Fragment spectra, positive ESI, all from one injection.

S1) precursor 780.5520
122.9624:6
125.0038:10
157.0859:10 (C8H13O3+)
163.0728:7
184.0729:100 (C5H15NO4P+)
185.0753:11
207.9991:9 (C5H7NO6P+)
232.0629:3
251.2876:11
270.8333:8
277.1822:5
278.9432:7
320.7581:6
325.1830:3
432.1143:7
478.1985:5
549.4832:4
597.4678:6
598.5024:9
599.4784:3
622.0456:7
655.5326:6
658.9550:6
668.9869:5
673.3810:7
677.9935:8
745.8817:6
750.8611:5
778.9806:5
ID: [M+H]+ of PC 36:5, C44H78NO8P (rule-based lipid annotation). Eluted at 6.3 min.

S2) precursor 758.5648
124.9960:2
147.1225:6
184.0745:100
185.0830:12 (C12H11NO+•)
214.9135:7
267.0359:4
350.2690:3
381.7454:5
419.4778:5
422.2173:5
449.0407:4
455.2989:4
475.0023:4
519.2623:3
522.7094:4
566.5325:3
575.4961:19
576.4404:2
577.4958:4
578.4894:3
602.0123:2
606.4248:2
655.9254:4
667.4119:2
698.0351:4
698.9539:4
719.4601:4
720.3370:5
726.3616:4
758.5750:8 (C42H81NO8P+ (precursor))
ID: PC 34:2, C42H80NO8P, [M+H]+; phosphatidylcholine by its class-specific fragments. Eluted at 6.3 min.

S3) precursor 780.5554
184.0200:4
184.0730:100 (C5H15NO4P+)
184.2051:2
185.0696:6
231.0519:6
245.2290:6
263.0085:4 (C12H8O5P+)
280.8621:6
326.1016:4
326.3515:5
337.1073:7
441.2351:5
482.8643:5
508.9651:5
516.7874:4
527.3099:6 (C28H48O7P+)
533.0718:5
576.5073:4
597.4944:10
614.1549:4
621.0344:3
625.0381:3
676.9117:3
687.0704:3
721.4702:7
780.5529:11 (C44H79NO8P+ (precursor))
ID: Fragments are those of a phosphatidylcholine. Mass fits PC 36:5, C44H78NO8P, as [M+H]+. Sum composition; the individual chains are not resolved. Eluted at 6.5 min.

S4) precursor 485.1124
176.9765:4
207.0324:8 (C11H5FN2Na+)
208.0332:6
210.0102:4
223.0644:16
224.0190:9
225.0683:14
226.0454:10
227.0383:3 (C11H6F2N2Na+)
228.0418:7
228.0635:9
245.8868:5
265.0131:8
282.0464:7
283.0524:4
285.8619:3
299.0486:5
301.0508:7
303.0521:5
423.0302:6
427.2393:5
454.1534:5
485.1140:100 (C23H21F3N2NaO3S+ (precursor))
ID: Composition C23H21F3N2NaO3S+; not identified further. This ion alone may not settle the call. Eluted at 7.2 min.

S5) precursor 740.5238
95.0853:12 (C7H11+)
120.9891:8
121.1020:10 (C9H13+)
124.0830:7
135.1164:8 (C10H15+)
137.1309:12
147.0776:10
154.1201:9
164.0113:10 (C4H7NO4P+)
173.1286:7
193.1577:11 (C13H21O+)
196.1635:10
259.1659:7
263.2426:12
265.2484:6
314.8518:12
319.2683:7
337.2699:24
376.9664:8
423.2076:6
447.2670:6
521.1266:6
576.4953:5
578.3763:7
599.5016:100 (C39H67O4+)
600.2767:4
600.5010:9 (C38H66NO4+)
601.5143:11
603.5264:25
614.5237:5
622.0520:7
647.0207:5
698.0612:6
719.4624:6
736.6674:8
738.5129:6
ID: phosphatidylethanolamine; PE 36:4; C41H74NO8P; [M+H]+. Sum composition; the individual chains are not resolved. Eluted at 7.7 min.

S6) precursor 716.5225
95.0897:5
107.0846:5 (C8H11+)
109.1001:5 (C8H13+)
119.0814:3
121.0993:7
129.9554:5
135.1149:6
137.1326:9 (C10H17+)
147.1294:4
161.1331:4 (C12H17+)
170.1977:4
175.1434:3
184.0737:13 (C5H15NO4P+)
239.2395:8
263.2310:5
265.2570:4
277.2137:3
282.2824:6
306.2774:8 (C20H36NO+)
306.3275:4
307.2733:3
308.2546:4
309.2856:3
313.2634:4
319.2456:4
337.2721:5 (C21H37O3+)
478.3164:3
485.3032:4 (C26H46O6P+)
550.9623:3
563.9556:3
573.4748:3
575.5035:100 (C37H67O4+)
576.5074:53 (C33H71NO4P+)
577.5197:15 (C37H69O4+)
578.5264:7
696.6439:5
ID: Composition C39H75NO8P+; not identified further. Class: Glycerophospholipids. Eluted at 7.8 min.

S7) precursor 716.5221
95.0857:5 (C7H11+)
97.0644:3
111.1158:5 (C8H15+)
121.1013:5 (C9H13+)
137.1146:3
155.0057:5
156.0127:2
161.1324:4 (C12H17+)
168.1429:2
184.0713:8
184.1350:3
185.0775:2
189.1748:3
207.1760:3
221.1830:2
235.1745:2
239.2427:15
245.2262:4
257.8798:2
263.2343:7
264.2417:2
265.2629:3
282.2817:3
295.1685:2
306.2832:4
313.2713:4
337.2789:5
344.0756:2
573.4870:3
575.5019:100 (C37H67O4+)
576.5050:46
577.5144:17
578.5027:4
578.5491:3
616.6527:3
702.9868:2
ID: Composition C39H75NO8P+; not identified further. Class: Glycerophospholipids. Eluted at 7.8 min.

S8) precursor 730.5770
175.1505:5
184.0736:100 (C5H15NO4P+)
184.1058:9
185.0814:9 (C9H13O4+)
227.0786:9
233.0647:7
239.2299:6
264.2370:8
265.2493:9
272.1102:6
306.2408:8
395.3898:8 (C26H51O2+)
467.2826:8
526.3245:8
575.5198:9
587.5513:7 (C36H76O3P+)
588.7050:4
589.5524:79 (C39H73O3+)
590.5648:22 (C35H77NO3P+)
606.0760:4
681.0267:6
727.4287:7
727.4738:11
727.6461:5
728.4804:23
728.6436:5
ID: Best ion formula, uncertain: C41H81NO7P+. Eluted at 8.1 min.

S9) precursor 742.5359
95.0837:27
97.1042:8
109.0810:6
109.1021:17 (C8H13+)
111.0771:6
120.9682:13 (C2H2O4P+)
121.0999:8
135.1152:8
137.1349:10
149.1338:16 (C11H17+)
152.1530:8
159.1124:7
164.0104:7 (C4H7NO4P+)
165.1639:10 (C12H21+)
177.1640:7 (C13H21+)
184.0733:31 (C5H15NO4P+)
263.2375:16 (C18H31O+)
265.2379:12
266.2632:9
306.2764:25
308.2924:10
337.2777:9
339.2844:13
522.4829:7
575.5007:7 (C37H67O4+)
597.4832:9
598.4998:6
599.4940:14
600.5065:6
601.4380:10
601.5156:100 (C39H69O4+)
602.5238:48 (C35H73NO4P+)
603.5303:52
604.5426:18
605.5165:8 (C38H69O5+)
739.5017:7
ID: Composition C41H77NO8P+; not identified further. Class: Glycerophospholipids. Eluted at 8.3 min.

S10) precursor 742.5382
95.0866:16 (C7H11+)
97.1035:5
107.0837:6
113.0983:4
121.1003:6 (C9H13+)
123.1139:5
133.0999:6
135.1145:4
153.1562:4
161.1179:3
164.0066:9
165.0130:4
165.1763:4
184.0722:25 (C5H15NO4P+)
185.0774:4
245.2281:4
263.2339:7
265.2514:14 (C18H33O+)
306.2722:12
308.2938:8 (C20H38NO+)
319.2655:4
337.2737:12 (C21H37O3+)
339.2880:6 (C21H39O3+)
340.3108:4
478.2931:3
504.2603:3
576.5146:5
599.4973:18
600.5062:10
601.5194:100 (C39H69O4+)
601.6185:3
602.5204:55
603.5312:35
604.5363:12
605.5403:12
740.5399:3
ID: Composition C41H77NO8P+; not identified further. Class: Glycerophospholipids. Eluted at 8.3 min.

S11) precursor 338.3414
213.2309:2
214.2158:3
256.2645:100 (C16H34NO+ (C6H10 lost))
257.2720:19
297.3305:4
338.3418:20 (C22H44NO+ (precursor))
ID: Composition C22H44NO+; not identified further. Class: Fatty Acyls. Eluted at 8.3 min.
Candidates for C22H43NO [M+H]+, with the chance of each: N-cyclohexylhexadecanamide, CCCCCCCCCCCCCCCC(=O)NC1CCCCC1, p=0.26; not listed, p=0.74

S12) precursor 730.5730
123.1161:13 (C9H15+)
137.1097:12
141.1638:9 (C10H21+)
147.1178:19 (C11H15+)
155.1772:7
184.0739:100 (C5H15NO4P+)
208.0625:9
253.2847:17
277.2128:7
282.2459:12
295.2148:7
308.2932:7 (C20H38NO+)
321.2733:9
327.2842:10
337.1255:6
338.1816:7
339.2722:6
393.3035:7
480.7360:6
504.3340:7
529.2776:10
542.2372:7
575.5176:5 (C34H72O4P+)
576.5112:8
588.5273:5
589.4832:7
589.5502:29
589.6374:9
590.5423:17
591.5621:10
592.5737:7
601.3868:9
727.4683:25
727.5352:8
728.4951:88
728.9954:58
ID: Best ion formula, uncertain: C41H81NO7P+. Class: Glycerophospholipids. Eluted at 8.4 min.

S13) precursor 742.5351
135.0780:12
138.0627:11
145.9970:16
149.0485:17 (C8H7NO2+•)
151.1075:20
161.0480:16 (C9H7NO2+•)
163.1499:17
184.0748:79
195.0131:10
237.2193:12
247.2319:16
263.2368:14 (C18H31O+)
265.2477:27
266.0978:8
266.2627:18
267.2644:22
306.2782:9 (C20H36NO+)
313.2744:10 (C19H37O3+)
320.2618:10
359.0287:12
368.1135:10
571.1537:12
576.4906:10
576.5363:10 (C37H70NO3+)
597.4860:9
599.5036:31 (C39H67O4+)
600.5141:28 (C35H71NO4P+)
601.5164:100 (C39H69O4+)
602.4956:15
602.5312:52
603.5329:54 (C39H71O4+)
604.5469:23
605.5555:47 (C39H73O4+)
738.5375:18
739.5178:9
740.4691:11
ID: Composition C41H77NO8P+; not identified further. Class: Glycerophospholipids. Eluted at 8.9 min.

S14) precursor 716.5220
95.0859:4
97.0619:4
123.1158:9 (C9H15+)
151.0512:5 (C5H12O3P+)
163.1472:3
167.0535:2
187.1445:3
190.9026:2
191.1503:3
234.2238:3
263.2366:14 (C18H31O+)
264.2444:3
282.2860:4
306.2845:8
313.2780:4
333.0154:6
337.2623:8
338.2770:5
339.2922:4
375.0779:2
381.0106:2
393.2394:3
394.2531:2
441.4389:2
453.2238:3
468.2525:3
470.1265:3
481.1787:3
574.5052:2
575.5026:100 (C37H67O4+)
576.0004:2
576.5081:41
577.5092:22
593.3773:4
621.4850:7 (C34H70O7P+ (C5H5NO lost))
667.4528:3
ID: [M+H]+ of PE 34:2, C39H74NO8P (rule-based lipid annotation). Eluted at 8.9 min.

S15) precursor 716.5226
95.0499:5 (C6H7O+)
97.1079:6
107.0856:9 (C8H11+)
109.1024:10 (C8H13+)
111.1159:6 (C8H15+)
123.1125:8
133.1022:4 (C10H13+)
147.1178:5 (C11H15+)
153.1306:4
164.8999:4
165.1708:4
167.1456:6
189.1434:4
191.1842:4
211.1445:4
239.2392:18
251.0502:5
263.2368:11 (C18H31O+)
265.2543:8 (C18H33O+)
282.2784:5 (C18H36NO+)
284.8095:4
313.2364:4 (C18H33O4+)
313.2715:10 (C19H37O3+)
314.2671:5 (C18H36NO3+)
327.0807:5
337.2838:5
338.2681:4 (C20H36NO3+)
431.3089:4
575.4220:4
575.4994:100
576.5052:24
576.8288:5
577.3402:4
577.5099:7
578.5219:4
593.3826:6
ID: phosphatidylethanolamine; PE 34:2; C39H74NO8P; [M+H]+. Eluted at 9.0 min.

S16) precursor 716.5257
97.0653:8 (C6H9O+)
107.0608:6
109.1099:8
117.0705:9 (C9H9+)
123.1149:34
124.1197:6
125.0897:6
133.0990:5
137.1313:7 (C10H17+)
149.1328:6 (C11H17+)
175.1514:14
176.1519:8
191.0987:7
221.2279:6 (C16H29+)
239.2348:13
245.2216:14
249.1806:6
263.2360:7 (C18H31O+)
271.9939:7
282.2775:7 (C18H36NO+)
306.2782:18 (C20H36NO+)
307.1540:6 (C17H23O5+)
307.2717:5
313.2739:8 (C19H37O3+)
327.0818:5
367.3456:5
369.4222:6
371.1140:6
389.9726:6
438.2758:6
575.4281:5
575.5072:100 (C37H67O4+)
576.5076:74 (C33H71NO4P+)
577.5200:13 (C37H69O4+)
593.3721:11
716.5222:8 (C39H75NO8P+ (precursor))
ID: Level 3: PE 34:2 | C39H74NO8P | [M+H]+. Eluted at 9.0 min.

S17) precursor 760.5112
109.1115:4
135.0523:7
135.1177:7 (C10H15+)
151.1512:4
184.0749:100
185.0825:9 (C9H13O4+)
209.1173:4 (C12H17O3+)
240.2120:5
251.1334:6
263.2140:9
301.2905:4 (C22H37+)
313.2604:15
314.2715:7 (C18H36NO3+)
337.2744:5 (C21H37O3+)
350.2709:8 (C21H36NO3+)
439.2135:8
453.2212:7
459.1179:3
479.7094:9
480.2785:11
496.3508:6
522.2827:3
575.4484:6
575.5063:100 (C37H67O4+)
576.5189:25 (C33H70NO6+)
577.4971:5 (C33H70O5P+)
577.5351:5
591.2879:6
593.3826:4 (C30H58O9P+)
593.4646:5
594.4489:3
600.5057:6
644.5132:5
673.9621:9
675.4529:4
756.9926:5
ID: Level 3: PS 34:2 | C40H74NO10P | [M+H]+. Sum composition; the individual chains are not resolved. Eluted at 9.3 min.

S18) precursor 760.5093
109.1010:5 (C8H13+)
123.1174:6 (C9H15+)
135.1176:6 (C10H15+)
149.1313:5
151.1485:8 (C11H19+)
184.0724:100
185.0791:8
190.1726:7
199.1649:2
239.2348:4
240.2338:11 (C15H30NO+)
263.2403:5
313.2838:3
337.2763:4
355.0689:4
420.0116:3
553.7158:3
572.2703:5
575.5081:62 (C37H67O4+)
575.5671:5
576.5034:15
577.4989:3
579.4289:4
579.5382:3
586.3526:3
591.4843:5
593.3950:5
599.4485:4
614.5555:3
619.5576:3
639.0261:3
705.4936:4
718.0374:4
719.5005:4
723.9146:6
741.2199:3
ID: Lipid: PS 34:2 (C40H74NO10P, [M+H]+). Only the total of carbons and double bonds is known. Eluted at 9.4 min.

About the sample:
Mass spectrometer: maXis
This injection: run type: blank; method: UPLC C18 reversed phase, maXis Q-TOF, ESI positive
Data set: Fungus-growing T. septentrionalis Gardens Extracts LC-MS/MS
